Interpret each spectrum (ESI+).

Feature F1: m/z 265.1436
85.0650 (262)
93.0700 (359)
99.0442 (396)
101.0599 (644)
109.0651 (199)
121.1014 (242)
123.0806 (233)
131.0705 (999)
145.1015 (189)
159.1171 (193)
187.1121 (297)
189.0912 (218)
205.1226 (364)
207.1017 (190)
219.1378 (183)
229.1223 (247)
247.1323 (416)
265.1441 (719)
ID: The ion is C15H21O4+. Estimated probability 1.00. RT = 4.8 min.
Assigned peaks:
85.0650 C5H9O+
93.0700 C7H9+
99.0442 C5H7O2+
101.0599 C5H9O2+
109.0651 C7H9O+
123.0806 C8H11O+
131.0705 C6H11O3+
145.1015 C11H13+
159.1171 C12H15+
187.1121 C13H15O+ (C2H6O3 lost)
189.0912 C12H13O2+ (C3H8O2 lost)
205.1226 C13H17O2+ (C2H4O2 lost)
207.1017 C12H15O3+ (C3H6O lost)
219.1378 C14H19O2+ (CH2O2 lost)
229.1223 C15H17O2+ (2 H2O lost)
247.1323 C15H19O3+ (H2O lost)
265.1441 precursor

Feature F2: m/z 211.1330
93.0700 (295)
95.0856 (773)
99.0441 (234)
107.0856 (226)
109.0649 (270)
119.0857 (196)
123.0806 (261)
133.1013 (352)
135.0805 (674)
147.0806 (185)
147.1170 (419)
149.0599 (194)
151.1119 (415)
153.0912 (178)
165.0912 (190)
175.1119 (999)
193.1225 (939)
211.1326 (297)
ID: C12H19O3+; most likely C12H18O3 as [M+H]+. No structure assigned. Estimated probability 0.81. RT = 4.8 min.
Assigned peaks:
93.0700 C7H9+
95.0856 C7H11+
99.0441 C5H7O2+
107.0856 C8H11+
109.0649 C7H9O+
119.0857 C9H11+ (C3H8O3 lost)
123.0806 C8H11O+ (C4H8O2 lost)
133.1013 C10H13+ (C2H6O3 lost)
135.0805 C9H11O+ (C3H8O2 lost)
147.0806 C10H11O+ (C2H8O2 lost)
147.1170 C11H15+ (CH2O2 + H2O lost)
149.0599 C9H9O2+ (C3H10O lost)
151.1119 C10H15O+ (C2H4O2 lost)
153.0912 C9H13O2+ (C3H6O lost)
165.0912 C10H13O2+ (C2H6O lost)
175.1119 C12H15O+ (2 H2O lost)
193.1225 C12H17O2+ (H2O lost)
211.1326 precursor

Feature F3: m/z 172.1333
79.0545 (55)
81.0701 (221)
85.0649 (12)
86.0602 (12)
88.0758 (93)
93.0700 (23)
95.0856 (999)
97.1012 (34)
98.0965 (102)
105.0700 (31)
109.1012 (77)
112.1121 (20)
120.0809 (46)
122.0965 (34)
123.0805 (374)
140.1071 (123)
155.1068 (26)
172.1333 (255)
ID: The ion is C9H18NO2+. Estimated probability 0.97. RT = 4.8 min.
Assigned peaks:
79.0545 C6H7+ (C3H11NO2 lost)
81.0701 C6H9+ (C3H9NO2 lost)
88.0758 C4H10NO+ (C5H8O lost)
95.0856 C7H11+ (C2H7NO2 lost)
98.0965 C6H12N+ (C3H6O2 lost)
109.1012 C8H13+ (CH5NO2 lost)
120.0809 C8H10N+ (CH8O2 lost)
123.0805 C8H11O+ (CH7NO lost)
140.1071 C8H14NO+ (CH4O lost)
172.1333 precursor

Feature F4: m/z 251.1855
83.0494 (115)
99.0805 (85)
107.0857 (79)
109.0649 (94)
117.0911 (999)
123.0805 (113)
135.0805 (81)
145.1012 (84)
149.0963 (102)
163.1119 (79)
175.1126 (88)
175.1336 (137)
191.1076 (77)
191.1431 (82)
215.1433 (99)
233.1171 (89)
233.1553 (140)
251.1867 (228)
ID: C12H27O5+; most likely C12H26O5 as [M+H]+. No structure assigned. Class: Organooxygen compounds. Estimated probability 1.00. RT = 4.8 min.
Assigned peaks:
83.0494 C5H7O+
99.0805 C6H11O+
107.0857 C8H11+
109.0649 C7H9O+
117.0911 C6H13O2+
123.0805 C8H11O+
135.0805 C9H11O+
149.0963 C10H13O+
163.1119 C11H15O+ (CH12O4 lost)
175.1336 C9H19O3+ (C3H8O2 lost)
251.1867 precursor

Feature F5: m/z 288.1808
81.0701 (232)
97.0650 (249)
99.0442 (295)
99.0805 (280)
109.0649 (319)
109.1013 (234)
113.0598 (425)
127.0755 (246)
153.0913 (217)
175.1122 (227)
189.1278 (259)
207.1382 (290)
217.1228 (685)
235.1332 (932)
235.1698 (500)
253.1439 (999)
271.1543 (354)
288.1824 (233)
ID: The ion is C14H26NO5+. Estimated probability 1.00. RT = 4.8 min.
Assigned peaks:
81.0701 C6H9+
97.0650 C6H9O+
99.0442 C5H7O2+
99.0805 C6H11O+
109.0649 C7H9O+
109.1013 C8H13+
113.0598 C6H9O2+
127.0755 C7H11O2+
153.0913 C9H13O2+
175.1122 C12H15O+
189.1278 C13H17O+ (CH9NO4 lost)
207.1382 C13H19O2+ (CH7NO3 lost)
217.1228 C14H17O2+ (H9NO3 lost)
235.1332 C14H19O3+ (2 H2O + NH3 lost)
253.1439 C14H21O4+ (H2O + NH3 lost)
271.1543 C14H23O5+ (NH3 lost)
288.1824 precursor

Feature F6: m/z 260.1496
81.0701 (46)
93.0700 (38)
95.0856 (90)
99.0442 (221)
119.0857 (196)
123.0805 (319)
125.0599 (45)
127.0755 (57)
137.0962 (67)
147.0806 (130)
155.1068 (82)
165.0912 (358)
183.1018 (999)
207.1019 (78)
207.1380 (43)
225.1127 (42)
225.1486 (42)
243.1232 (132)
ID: The ion is C12H22NO5+. Estimated probability 1.00. RT = 4.9 min.
Assigned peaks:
81.0701 C6H9+
95.0856 C7H11+
99.0442 C5H7O2+
119.0857 C9H11+
123.0805 C8H11O+
125.0599 C7H9O2+
127.0755 C7H11O2+
137.0962 C9H13O+
147.0806 C10H11O+
155.1068 C9H15O2+
165.0912 C10H13O2+ (C2H9NO3 lost)
183.1018 C10H15O3+ (C2H7NO2 lost)
207.1019 C12H15O3+ (2 H2O + NH3 lost)
225.1127 C12H17O4+ (H2O + NH3 lost)
243.1232 C12H19O5+ (NH3 lost)

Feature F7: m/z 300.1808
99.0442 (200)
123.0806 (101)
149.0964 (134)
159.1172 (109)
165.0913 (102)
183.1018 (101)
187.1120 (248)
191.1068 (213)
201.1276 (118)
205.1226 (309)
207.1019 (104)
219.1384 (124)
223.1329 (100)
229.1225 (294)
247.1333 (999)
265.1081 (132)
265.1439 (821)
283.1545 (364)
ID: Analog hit: a known compound | C=C1C(=O)OC2C1CCC(C)C1(CCC(=O)O1)C2(C)O | [M+NH4]+ | delta +2.0157 | +H2. (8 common, 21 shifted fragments) So [M+NH4]+ of C15H22O5. The scaffold is a hypothesis. RT = 4.8 min.
Assigned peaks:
99.0442 C5H7O2+
149.0964 C10H13O+
159.1172 C12H15+
165.0913 C10H13O2+
187.1120 C13H15O+
191.1068 C12H15O2+
201.1276 C14H17O+ (CH9NO4 lost)
205.1226 C13H17O2+ (C2H9NO3 lost)
219.1384 C14H19O2+ (CH7NO3 lost)
223.1329 C13H19O3+ (C2H7NO2 lost)
229.1225 C15H17O2+ (H9NO3 lost)
247.1333 C15H19O3+ (2 H2O + NH3 lost)
265.1439 C15H21O4+ (H2O + NH3 lost)
283.1545 C15H23O5+ (NH3 lost)

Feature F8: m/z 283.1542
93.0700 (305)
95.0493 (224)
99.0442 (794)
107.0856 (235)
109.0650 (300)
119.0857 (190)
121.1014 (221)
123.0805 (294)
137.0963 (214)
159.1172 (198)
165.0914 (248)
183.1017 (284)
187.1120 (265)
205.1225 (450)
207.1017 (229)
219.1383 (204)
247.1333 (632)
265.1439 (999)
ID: The ion is C15H23O5+. Estimated probability 1.00. RT = 4.8 min.
Assigned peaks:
93.0700 C7H9+
95.0493 C6H7O+
99.0442 C5H7O2+
107.0856 C8H11+
109.0650 C7H9O+
119.0857 C9H11+
123.0805 C8H11O+
137.0963 C9H13O+
159.1172 C12H15+
165.0914 C10H13O2+
183.1017 C10H15O3+
187.1120 C13H15O+ (C2H8O4 lost)
205.1225 C13H17O2+ (C2H6O3 lost)
207.1017 C12H15O3+ (C3H8O2 lost)
219.1383 C14H19O2+ (CH2O2 + H2O lost)
247.1333 C15H19O3+ (2 H2O lost)
265.1439 C15H21O4+ (H2O lost)

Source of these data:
Source given for the study: environmental samples
Acquired on: Q Exactive
Study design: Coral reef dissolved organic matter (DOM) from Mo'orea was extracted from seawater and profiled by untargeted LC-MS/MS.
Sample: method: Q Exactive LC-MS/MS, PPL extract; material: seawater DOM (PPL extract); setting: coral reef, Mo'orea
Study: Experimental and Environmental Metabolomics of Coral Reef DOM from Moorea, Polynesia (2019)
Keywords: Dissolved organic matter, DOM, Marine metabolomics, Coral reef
